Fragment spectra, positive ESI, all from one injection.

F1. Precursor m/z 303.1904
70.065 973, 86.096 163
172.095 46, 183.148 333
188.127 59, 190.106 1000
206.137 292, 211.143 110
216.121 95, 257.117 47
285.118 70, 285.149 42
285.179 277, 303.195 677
C14H27N2O5+; most likely C14H26N2O5 as [M+H]+. No structure assigned. Likely class: Carboxylic acids and derivatives. (p = 0.99). Retention 130 s.
Fragment ions: 70.065: C4H8N+; 86.096: C5H12N+; 172.095: C8H14NO3+; 183.148: C10H19N2O+; 188.127: C9H18NO3+; 190.106: C8H16NO4+; 206.137: C9H20NO4+ (loss of C5H7NO); 211.143: C11H19N2O2+ (loss of C3H8O3); 216.121: C10H18NO4+ (loss of C4H9NO); 285.179: C14H25N2O4+ (loss of H2O)

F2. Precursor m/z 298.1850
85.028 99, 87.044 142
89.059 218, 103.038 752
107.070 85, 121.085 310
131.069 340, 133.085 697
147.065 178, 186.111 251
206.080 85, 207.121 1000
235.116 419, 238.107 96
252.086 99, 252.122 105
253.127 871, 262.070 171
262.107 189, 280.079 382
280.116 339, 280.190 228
Composition C12H28NO7+; not identified further. (p = 0.96). Retention 133 s.
Fragment ions: 85.028: C4H5O2+; 87.044: C4H7O2+; 89.059: C4H9O2+; 103.038: C4H7O3+; 107.070: C4H11O3+; 121.085: C5H13O3+; 131.069: C6H11O3+; 133.085: C6H13O3+; 147.065: C6H11O4+; 186.111: C9H16NO3+; 207.121: C9H19O5+ (loss of C3H9NO2); 235.116: C10H19O6+ (loss of C2H9NO); 253.127: C10H21O7+ (loss of C2H7N)

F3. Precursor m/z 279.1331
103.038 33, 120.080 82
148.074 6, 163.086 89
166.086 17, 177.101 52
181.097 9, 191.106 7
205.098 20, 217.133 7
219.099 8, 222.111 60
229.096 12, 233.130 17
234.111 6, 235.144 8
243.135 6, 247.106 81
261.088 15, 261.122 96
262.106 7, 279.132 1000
Tentative composition C14H19N2O4+. (p = 0.81). Retention 134 s.
Fragment ions: 103.038: C4H7O3+; 120.080: C8H10N+; 148.074: C9H10NO+; 163.086: C9H11N2O+; 166.086: C9H12NO2+; 177.101: C10H13N2O+; 191.106: C12H15O2+ (loss of C2H4N2O2); 217.133: C13H17N2O+ (loss of CH2O3); 222.111: C12H16NO3+ (loss of C2H3NO); 229.096: C13H13N2O2+ (loss of CH6O2); 234.111: C13H16NO3+ (loss of CH3NO); 247.106: C13H15N2O3+ (loss of CH4O); 261.122: C14H17N2O3+ (loss of H2O); 262.106: C14H16NO4+ (loss of NH3); 279.132: precursor

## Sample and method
Source given for the study: environmental samples
Instrument: LTQ Orbitrap Elite
Material: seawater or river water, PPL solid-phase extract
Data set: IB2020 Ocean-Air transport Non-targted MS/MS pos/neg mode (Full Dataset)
